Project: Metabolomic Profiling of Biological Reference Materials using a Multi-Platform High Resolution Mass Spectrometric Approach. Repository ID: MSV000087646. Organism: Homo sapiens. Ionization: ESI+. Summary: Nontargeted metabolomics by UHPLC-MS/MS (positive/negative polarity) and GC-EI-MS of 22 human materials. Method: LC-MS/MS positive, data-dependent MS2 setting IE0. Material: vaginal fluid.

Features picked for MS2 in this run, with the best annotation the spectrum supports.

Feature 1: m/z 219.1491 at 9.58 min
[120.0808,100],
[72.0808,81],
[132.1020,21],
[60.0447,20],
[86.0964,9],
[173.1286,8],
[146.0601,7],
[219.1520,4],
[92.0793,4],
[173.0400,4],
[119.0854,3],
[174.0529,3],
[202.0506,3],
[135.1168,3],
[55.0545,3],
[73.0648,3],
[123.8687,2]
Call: Ion formula C13H19N2O+; adduct and structure open. (p = 1.00).
Assigned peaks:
60.0447: C2H6NO+ (loss of C11H13N)
72.0808: C4H10N+ (loss of C9H9NO)
86.0964: C5H12N+ (loss of C8H7NO)
120.0808: C8H10N+ (loss of C5H9NO)
146.0601: C9H8NO+ (loss of C4H11N)

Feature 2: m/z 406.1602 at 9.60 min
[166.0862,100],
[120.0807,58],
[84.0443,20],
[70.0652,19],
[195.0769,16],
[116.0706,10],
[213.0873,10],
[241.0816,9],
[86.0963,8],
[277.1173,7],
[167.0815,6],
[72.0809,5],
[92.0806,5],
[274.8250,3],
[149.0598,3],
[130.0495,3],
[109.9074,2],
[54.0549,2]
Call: Ion formula C19H24N3O7+; adduct and structure open. Likely class: Carboxylic acids and derivatives. (p = 1.00).
Assigned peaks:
70.0652: C4H8N+
72.0809: C4H10N+
84.0443: C4H6NO+
86.0963: C5H12N+
116.0706: C5H10NO2+
120.0807: C8H10N+
166.0862: C9H12NO2+
167.0815: C8H11N2O2+
195.0769: C9H11N2O3+
213.0873: C9H13N2O4+ (loss of C10H11NO3)
241.0816: C10H13N2O5+ (loss of C9H11NO2)
277.1173: C14H17N2O4+ (loss of C5H7NO3)

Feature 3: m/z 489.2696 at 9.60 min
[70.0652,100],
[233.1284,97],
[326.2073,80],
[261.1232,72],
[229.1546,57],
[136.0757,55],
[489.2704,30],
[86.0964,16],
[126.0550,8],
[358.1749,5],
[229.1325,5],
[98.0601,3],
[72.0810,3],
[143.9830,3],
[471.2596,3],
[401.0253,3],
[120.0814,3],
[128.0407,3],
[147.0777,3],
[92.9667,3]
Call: Ion C25H37N4O6+, likely [M+H]+ of C25H36N4O6; structure open. Likely class: Polypeptides. (p = 0.91).
Structure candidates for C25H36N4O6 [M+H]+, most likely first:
CCC(C)C(NC(=O)C1CCCN1C(=O)C1CCCN1C(=O)C(N)Cc1ccc(O)cc1)C(=O)O (in silico) 11%
CC(C)CC(NC(=O)C1CCCN1C(=O)C1CCCN1C(=O)C(N)Cc1ccc(O)cc1)C(=O)O (in silico) 4%
none of these 85%
Assigned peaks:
70.0652: C4H8N+
86.0964: C5H12N+
126.0550: C6H8NO2+
136.0757: C8H10NO+
229.1325: C14H17N2O+
229.1546: C11H21N2O3+
233.1284: C13H17N2O2+
261.1232: C14H17N2O3+
326.2073: C16H28N3O4+ (loss of C9H9NO2)
358.1749: C19H24N3O4+ (loss of C6H13NO2)
489.2704: precursor

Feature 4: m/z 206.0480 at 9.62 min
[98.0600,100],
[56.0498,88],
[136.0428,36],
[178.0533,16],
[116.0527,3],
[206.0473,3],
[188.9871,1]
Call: Ion formula C7H12NO4S+; adduct and structure open. Likely class: Carboxylic acids and derivatives. (p = 1.00).
Assigned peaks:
56.0498: C3H6N+ (loss of C4H6O4S)
98.0600: C5H8NO+ (loss of C2H4O3S)
136.0428: C4H10NO2S+ (loss of C3H2O2)
178.0533: C6H12NO3S+ (loss of CO)
206.0473: precursor

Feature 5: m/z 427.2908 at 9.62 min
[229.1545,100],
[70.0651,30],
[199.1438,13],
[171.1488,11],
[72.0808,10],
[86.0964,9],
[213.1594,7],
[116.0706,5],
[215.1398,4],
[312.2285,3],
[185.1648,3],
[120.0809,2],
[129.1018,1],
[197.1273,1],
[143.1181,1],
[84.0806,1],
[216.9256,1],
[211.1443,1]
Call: Ion C21H39N4O5+, likely [M+H]+ of C21H38N4O5; structure open. (p = 0.98).
Assigned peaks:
70.0651: C4H8N+
72.0808: C4H10N+
86.0964: C5H12N+
116.0706: C5H10NO2+
171.1488: C9H19N2O+
199.1438: C10H19N2O2+
213.1594: C11H21N2O2+
215.1398: C10H19N2O3+
229.1545: C11H21N2O3+ (loss of C10H18N2O2)

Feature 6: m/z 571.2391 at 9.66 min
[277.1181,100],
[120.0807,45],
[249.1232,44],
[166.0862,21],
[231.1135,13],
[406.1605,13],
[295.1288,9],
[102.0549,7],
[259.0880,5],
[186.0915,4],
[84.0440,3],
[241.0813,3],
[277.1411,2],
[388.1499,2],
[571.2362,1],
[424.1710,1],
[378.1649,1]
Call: Ion C28H35N4O9+, likely [M+H]+ of C28H34N4O9; structure open. Likely class: Polypeptides. (p = 1.00).
Structure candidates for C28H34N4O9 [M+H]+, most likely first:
NC(Cc1ccccc1)C(=O)NC(CCC(=O)O)C(=O)NC(CCC(=O)O)C(=O)NC(Cc1ccccc1)C(=O)O (in silico) 15%
none of these 85%
Assigned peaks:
102.0549: C4H8NO2+
120.0807: C8H10N+
166.0862: C9H12NO2+
231.1135: C13H15N2O2+
249.1232: C13H17N2O3+
259.0880: C5H15N4O8+
277.1181: C14H17N2O4+
295.1288: C14H19N2O5+
406.1605: C19H24N3O7+ (loss of C9H11NO2)
571.2362: precursor

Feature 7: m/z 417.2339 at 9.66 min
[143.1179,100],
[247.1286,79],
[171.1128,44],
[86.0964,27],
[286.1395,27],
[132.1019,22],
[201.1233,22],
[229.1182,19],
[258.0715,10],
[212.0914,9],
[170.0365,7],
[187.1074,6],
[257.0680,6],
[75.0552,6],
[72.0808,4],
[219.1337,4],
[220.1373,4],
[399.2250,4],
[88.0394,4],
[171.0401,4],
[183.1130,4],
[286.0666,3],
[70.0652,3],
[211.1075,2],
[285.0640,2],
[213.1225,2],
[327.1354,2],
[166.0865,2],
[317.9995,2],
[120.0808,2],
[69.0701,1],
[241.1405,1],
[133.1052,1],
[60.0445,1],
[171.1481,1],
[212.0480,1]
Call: Ion C18H33N4O7+, likely [M+H]+ of C18H32N4O7; structure open. Likely class: Polypeptides. (p = 0.97).
Assigned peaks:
72.0808: C4H10N+
75.0552: C2H7N2O+
86.0964: C5H12N+
132.1019: C6H14NO2+
143.1179: C7H15N2O+
171.1128: C8H15N2O2+
187.1074: C8H15N2O3+
201.1233: C9H17N2O3+
212.0914: C10H14NO4+
219.1337: C9H19N2O4+ (loss of C9H14N2O3)
229.1182: C10H17N2O4+ (loss of C8H16N2O3)
247.1286: C10H19N2O5+ (loss of C8H14N2O2)
258.0715: C9H12N3O6+ (loss of C9H21NO)
286.1395: C12H20N3O5+ (loss of C6H13NO2)

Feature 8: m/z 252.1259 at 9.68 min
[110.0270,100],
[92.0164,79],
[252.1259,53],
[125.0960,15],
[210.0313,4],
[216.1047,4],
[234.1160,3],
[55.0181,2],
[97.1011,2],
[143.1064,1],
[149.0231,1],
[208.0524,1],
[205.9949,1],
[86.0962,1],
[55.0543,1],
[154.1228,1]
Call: C10H22NO4S+ fits the precursor and fragments; [M+H]+ of C10H21NO4S. Structure not assigned.
Assigned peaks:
92.0164: C2H6NOS+ (loss of C8H16O3)
110.0270: C2H8NO2S+ (loss of C8H14O2)
125.0960: C8H13O+ (loss of C2H9NO3S)
252.1259: precursor

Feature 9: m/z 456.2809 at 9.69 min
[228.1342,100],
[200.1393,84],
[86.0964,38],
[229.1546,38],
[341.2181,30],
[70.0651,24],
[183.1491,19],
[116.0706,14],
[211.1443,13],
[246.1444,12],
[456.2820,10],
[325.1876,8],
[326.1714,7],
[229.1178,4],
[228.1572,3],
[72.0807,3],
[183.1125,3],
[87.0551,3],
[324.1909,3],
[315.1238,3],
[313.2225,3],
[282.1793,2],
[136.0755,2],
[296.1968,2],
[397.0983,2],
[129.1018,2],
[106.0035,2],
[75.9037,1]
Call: Ion C21H38N5O6+, likely [M+H]+ of C21H37N5O6; structure open. (p = 0.96).
Assigned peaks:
70.0651: C4H8N+
86.0964: C5H12N+
116.0706: C5H10NO2+
183.1491: C10H19N2O+
200.1393: C9H18N3O2+
211.1443: C11H19N2O2+
228.1342: C10H18N3O3+
229.1546: C11H21N2O3+
246.1444: C10H20N3O4+
325.1876: C15H25N4O4+ (loss of C6H13NO2)
326.1714: C15H24N3O5+ (loss of C6H14N2O)
341.2181: C16H29N4O4+ (loss of C5H9NO2)
456.2820: precursor

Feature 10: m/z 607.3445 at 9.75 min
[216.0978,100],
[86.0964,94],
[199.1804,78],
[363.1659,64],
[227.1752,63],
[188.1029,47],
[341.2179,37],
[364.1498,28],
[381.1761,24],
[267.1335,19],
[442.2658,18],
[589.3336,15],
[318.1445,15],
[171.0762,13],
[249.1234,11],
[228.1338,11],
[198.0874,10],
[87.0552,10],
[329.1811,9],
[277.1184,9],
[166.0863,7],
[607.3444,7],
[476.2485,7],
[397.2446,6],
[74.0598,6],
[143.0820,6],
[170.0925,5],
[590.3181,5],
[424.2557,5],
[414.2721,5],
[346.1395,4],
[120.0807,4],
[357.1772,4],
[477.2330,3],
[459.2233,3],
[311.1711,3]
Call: Ion C29H47N6O8+, likely [M+H]+ of C29H46N6O8; structure open. Likely class: Carboxylic acids and derivatives. (p = 1.00).
Assigned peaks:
74.0598: C3H8NO+
86.0964: C5H12N+
87.0552: C3H7N2O+
120.0807: C8H10N+
143.0820: C6H11N2O2+
166.0863: C9H12NO2+
170.0925: C7H12N3O2+
171.0762: C7H11N2O3+
188.1029: C7H14N3O3+
198.0874: C8H12N3O3+
199.1804: C11H23N2O+
216.0978: C8H14N3O4+
227.1752: C12H23N2O2+
228.1338: C10H18N3O3+
249.1234: C13H17N2O3+
267.1335: C13H19N2O4+
277.1184: C14H17N2O4+
318.1445: C16H20N3O4+
329.1811: C14H25N4O5+
346.1395: C17H20N3O5+
363.1659: C17H23N4O5+
364.1498: C17H22N3O6+
381.1761: C17H25N4O6+
397.2446: C19H33N4O5+
424.2557: C20H34N5O5+ (loss of C9H13NO3)
442.2658: C20H36N5O6+ (loss of C9H11NO2)
589.3336: C29H45N6O7+ (loss of H2O)
590.3181: C29H44N5O8+ (loss of NH3)
607.3444: precursor

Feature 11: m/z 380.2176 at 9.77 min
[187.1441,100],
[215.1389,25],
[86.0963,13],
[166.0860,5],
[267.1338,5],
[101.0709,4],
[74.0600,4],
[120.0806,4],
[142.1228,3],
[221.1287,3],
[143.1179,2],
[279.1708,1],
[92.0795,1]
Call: Ion C19H30N3O5+, likely [M+H]+ of C19H29N3O5; structure open. Likely class: Polypeptides. (p = 0.99).
Structure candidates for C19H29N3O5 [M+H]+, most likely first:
Thr-Ile-Phe, CCC(C)C(NC(=O)C(N)C(C)O)C(=O)NC(Cc1ccccc1)C(=O)O 44%
Thr-Leu-Phe, CC(C)CC(NC(=O)C(N)C(C)O)C(=O)NC(Cc1ccccc1)C(=O)O 7%
none of these 49%
Assigned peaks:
86.0963: C5H12N+
101.0709: C4H9N2O+
166.0860: C9H12NO2+
187.1441: C9H19N2O2+ (loss of C10H11NO3)
215.1389: C10H19N2O3+ (loss of C9H11NO2)
267.1338: C13H19N2O4+ (loss of C6H11NO)

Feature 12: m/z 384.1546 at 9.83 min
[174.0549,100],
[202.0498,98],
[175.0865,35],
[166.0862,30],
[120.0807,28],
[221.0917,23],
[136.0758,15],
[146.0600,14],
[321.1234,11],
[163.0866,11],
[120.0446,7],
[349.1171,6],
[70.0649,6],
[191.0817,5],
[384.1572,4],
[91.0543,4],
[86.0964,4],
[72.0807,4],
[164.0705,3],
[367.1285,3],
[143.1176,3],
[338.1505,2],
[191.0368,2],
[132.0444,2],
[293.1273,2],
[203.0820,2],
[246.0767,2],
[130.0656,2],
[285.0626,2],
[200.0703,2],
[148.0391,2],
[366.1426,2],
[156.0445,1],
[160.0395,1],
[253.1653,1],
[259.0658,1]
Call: Ion C20H22N3O5+, likely [M+H]+ of C20H21N3O5; structure open. Likely class: Carboxylic acids and derivatives. (p = 0.96).
Structure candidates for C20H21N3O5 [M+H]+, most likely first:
NC(CC(=O)c1ccccc1NC=O)C(=O)NC(Cc1ccccc1)C(=O)O 39%
Nc1ccccc1C(=O)CC(NC=O)C(=O)NC(Cc1ccccc1)C(=O)O (in silico) 4%
none of these 57%
Assigned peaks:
70.0649: C4H8N+
91.0543: C7H7+
120.0446: C7H6NO+
120.0807: C8H10N+
136.0758: C8H10NO+
146.0600: C9H8NO+
163.0866: C9H11N2O+
166.0862: C9H12NO2+
174.0549: C10H8NO2+
175.0865: C10H11N2O+
191.0817: C10H11N2O2+ (loss of C10H11NO3)
202.0498: C11H8NO3+ (loss of C9H14N2O2)
221.0917: C11H13N2O3+ (loss of C9H9NO2)
321.1234: C19H17N2O3+ (loss of CH5NO2)
349.1171: C20H17N2O4+ (loss of H2O + NH3)
384.1572: precursor

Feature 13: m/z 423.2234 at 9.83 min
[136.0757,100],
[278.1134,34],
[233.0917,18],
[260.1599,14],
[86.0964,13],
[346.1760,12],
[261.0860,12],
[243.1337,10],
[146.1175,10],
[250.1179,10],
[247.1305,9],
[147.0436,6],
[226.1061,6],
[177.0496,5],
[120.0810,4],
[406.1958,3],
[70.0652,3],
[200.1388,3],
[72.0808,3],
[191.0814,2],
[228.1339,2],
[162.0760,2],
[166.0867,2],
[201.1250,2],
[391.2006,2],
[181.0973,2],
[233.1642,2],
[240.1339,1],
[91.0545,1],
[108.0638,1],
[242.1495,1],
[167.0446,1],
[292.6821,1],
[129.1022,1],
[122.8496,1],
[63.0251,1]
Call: Ion C20H31N4O6+, likely [M+H]+ of C20H30N4O6; structure open. (p = 1.00).
Structure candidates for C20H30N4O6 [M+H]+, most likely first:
COC(=O)C(CC(C)C)NC(=O)C(CC(N)=O)NC(=O)C(N)Cc1ccc(O)cc1 (in silico) 20%
CCC(C)C(NC(=O)C(CC(N)=O)NC(=O)C(N)Cc1ccc(O)cc1)C(=O)OC (in silico) 4%
none of these 76%
Assigned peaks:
86.0964: C5H12N+
136.0757: C8H10NO+
146.1175: C7H16NO2+
147.0436: C9H7O2+
177.0496: C5H9N2O5+
233.0917: C12H13N2O3+ (loss of C8H18N2O3)
243.1337: C11H19N2O4+ (loss of C9H12N2O2)
250.1179: C12H16N3O3+ (loss of C8H15NO3)
260.1599: C11H22N3O4+ (loss of C9H9NO2)
261.0860: C13H13N2O4+ (loss of C7H18N2O2)
278.1134: C13H16N3O4+ (loss of C7H15NO2)
346.1760: C18H24N3O4+ (loss of C2H7NO2)

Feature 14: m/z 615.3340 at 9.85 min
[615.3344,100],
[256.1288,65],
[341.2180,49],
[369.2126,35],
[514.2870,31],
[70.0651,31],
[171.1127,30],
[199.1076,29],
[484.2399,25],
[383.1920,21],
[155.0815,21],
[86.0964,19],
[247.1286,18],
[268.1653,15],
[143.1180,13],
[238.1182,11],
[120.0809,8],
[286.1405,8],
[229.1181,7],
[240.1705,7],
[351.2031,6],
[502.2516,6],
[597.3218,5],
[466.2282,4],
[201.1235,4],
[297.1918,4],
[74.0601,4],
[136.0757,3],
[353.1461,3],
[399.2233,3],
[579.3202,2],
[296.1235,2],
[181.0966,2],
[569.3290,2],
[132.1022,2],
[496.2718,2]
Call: Ion C27H47N6O10+, likely [M+H]+ of C27H46N6O10; structure open. Likely class: Polypeptides. (p = 0.99).
Assigned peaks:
70.0651: C4H8N+
74.0601: C3H8NO+
86.0964: C5H12N+
120.0809: C8H10N+
136.0757: C8H10NO+
143.1180: C7H15N2O+
155.0815: C7H11N2O2+
171.1127: C8H15N2O2+
199.1076: C9H15N2O3+
201.1235: C9H17N2O3+
229.1181: C10H17N2O4+
238.1182: C11H16N3O3+
240.1705: C12H22N3O2+
247.1286: C10H19N2O5+
256.1288: C11H18N3O4+
268.1653: C13H22N3O3+
286.1405: C12H20N3O5+
297.1918: C14H25N4O3+
351.2031: C17H27N4O4+
353.1461: C15H21N4O6+
466.2282: C21H32N5O7+ (loss of C6H15NO3)
484.2399: C21H34N5O8+ (loss of C6H13NO2)
502.2516: C21H36N5O9+ (loss of C6H11NO)
514.2870: C23H40N5O8+ (loss of C4H7NO2)
615.3344: precursor

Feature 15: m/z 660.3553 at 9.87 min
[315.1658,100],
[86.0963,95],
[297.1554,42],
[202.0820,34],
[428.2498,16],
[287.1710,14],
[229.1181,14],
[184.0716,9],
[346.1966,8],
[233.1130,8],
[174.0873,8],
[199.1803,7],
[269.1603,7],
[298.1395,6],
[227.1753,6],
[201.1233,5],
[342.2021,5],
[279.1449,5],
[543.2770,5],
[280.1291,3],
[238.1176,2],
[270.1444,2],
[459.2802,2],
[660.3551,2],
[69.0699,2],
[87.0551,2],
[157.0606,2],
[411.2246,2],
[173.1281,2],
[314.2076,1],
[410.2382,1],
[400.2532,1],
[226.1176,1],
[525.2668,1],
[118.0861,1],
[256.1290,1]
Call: Ion C28H50N7O11+, likely [M+H]+ of C28H49N7O11; structure open. Likely class: Carboxylic acids and derivatives. (p = 1.00).
Assigned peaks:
86.0963: C5H12N+
174.0873: C6H12N3O3+
184.0716: C7H10N3O3+
199.1803: C11H23N2O+
201.1233: C9H17N2O3+
202.0820: C7H12N3O4+
227.1753: C12H23N2O2+
229.1181: C10H17N2O4+
233.1130: C9H17N2O5+
279.1449: C13H19N4O3+
287.1710: C12H23N4O4+
297.1554: C13H21N4O4+
298.1395: C13H20N3O5+
342.2021: C16H28N3O5+
346.1966: C15H28N3O6+
543.2770: C23H39N6O9+ (loss of C5H11NO2)
660.3551: precursor

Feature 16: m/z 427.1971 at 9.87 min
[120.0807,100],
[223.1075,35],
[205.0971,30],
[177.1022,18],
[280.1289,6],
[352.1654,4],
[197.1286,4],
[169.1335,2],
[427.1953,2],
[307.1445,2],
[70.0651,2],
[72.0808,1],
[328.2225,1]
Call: Ion C22H27N4O5+, likely [M+H]+ of C22H26N4O5; structure open. Likely class: Carboxylic acids and derivatives. (p = 0.96).
Structure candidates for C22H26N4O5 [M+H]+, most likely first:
PheGlyGlyPhe, NC(Cc1ccccc1)C(=O)NCC(=O)NCC(=O)NC(Cc1ccccc1)C(=O)O 12%
NCC(=O)NC(Cc1ccccc1)C(=O)NCC(=O)NC(Cc1ccccc1)C(=O)O (in silico) 9%
NC(Cc1ccccc1)C(=O)NCC(=O)NC(Cc1ccccc1)C(=O)NCC(=O)O 3%
NCC(=O)NC(Cc1ccccc1)C(=O)OC(=O)C(Cc1ccccc1)NC(=O)CN (in silico) 3%
none of these 73%
Assigned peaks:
120.0807: C8H10N+
177.1022: C10H13N2O+
205.0971: C11H13N2O2+
223.1075: C11H15N2O3+
280.1289: C13H18N3O4+ (loss of C9H9NO)
427.1953: precursor

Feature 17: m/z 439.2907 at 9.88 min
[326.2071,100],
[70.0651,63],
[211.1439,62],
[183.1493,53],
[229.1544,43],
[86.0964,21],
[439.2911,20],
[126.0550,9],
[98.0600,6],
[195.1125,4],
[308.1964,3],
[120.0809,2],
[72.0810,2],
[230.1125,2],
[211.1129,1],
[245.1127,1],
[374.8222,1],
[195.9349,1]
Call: Ion C22H39N4O5+, likely [M+H]+ of C22H38N4O5; structure open. Likely class: Polypeptides. (p = 1.00).
Structure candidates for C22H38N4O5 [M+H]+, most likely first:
CC(C)CC(N)C(=O)N1CCCC1C(=O)N1CCCC1C(=O)NC(CC(C)C)C(=O)O 4%
CCC(C)C(NC(=O)C1CCCN1C(=O)C1CCCN1C(=O)C(N)CC(C)C)C(=O)O (in silico) 4%
CCC(C)C(N)C(=O)N1CCCC1C(=O)N1CCCC1C(=O)NC(C(=O)O)C(C)CC (in silico) 3%
CCC(C)C(N)C(=O)N1CCCC1C(=O)N1CCCC1C(=O)NC(CC(C)C)C(=O)O (in silico) 3%
none of these 86%
Assigned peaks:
70.0651: C4H8N+
86.0964: C5H12N+
98.0600: C5H8NO+
126.0550: C6H8NO2+
183.1493: C10H19N2O+
211.1439: C11H19N2O2+
229.1544: C11H21N2O3+
326.2071: C16H28N3O4+ (loss of C6H11NO)
439.2911: precursor

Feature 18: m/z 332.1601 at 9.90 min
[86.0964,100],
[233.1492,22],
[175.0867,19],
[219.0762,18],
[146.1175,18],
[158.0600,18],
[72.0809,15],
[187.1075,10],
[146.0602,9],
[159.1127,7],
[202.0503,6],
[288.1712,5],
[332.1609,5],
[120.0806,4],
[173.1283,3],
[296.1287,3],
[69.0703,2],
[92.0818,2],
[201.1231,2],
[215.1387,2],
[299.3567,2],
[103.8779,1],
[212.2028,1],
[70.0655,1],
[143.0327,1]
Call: Ion formula C17H22N3O4+; adduct and structure open. (p = 0.94).
Assigned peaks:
72.0809: C4H10N+
86.0964: C5H12N+
120.0806: C8H10N+
146.0602: C9H8NO+ (loss of C8H14N2O3)
146.1175: C7H16NO2+ (loss of C10H6N2O2)
158.0600: C10H8NO+ (loss of C7H14N2O3)
159.1127: C7H15N2O2+ (loss of C10H7NO2)
175.0867: C10H11N2O+ (loss of C7H11NO3)
187.1075: C8H15N2O3+ (loss of C9H7NO)
202.0503: C11H8NO3+ (loss of C6H14N2O)
219.0762: C11H11N2O3+ (loss of C6H11NO)
288.1712: C16H22N3O2+ (loss of CO2)
332.1609: precursor
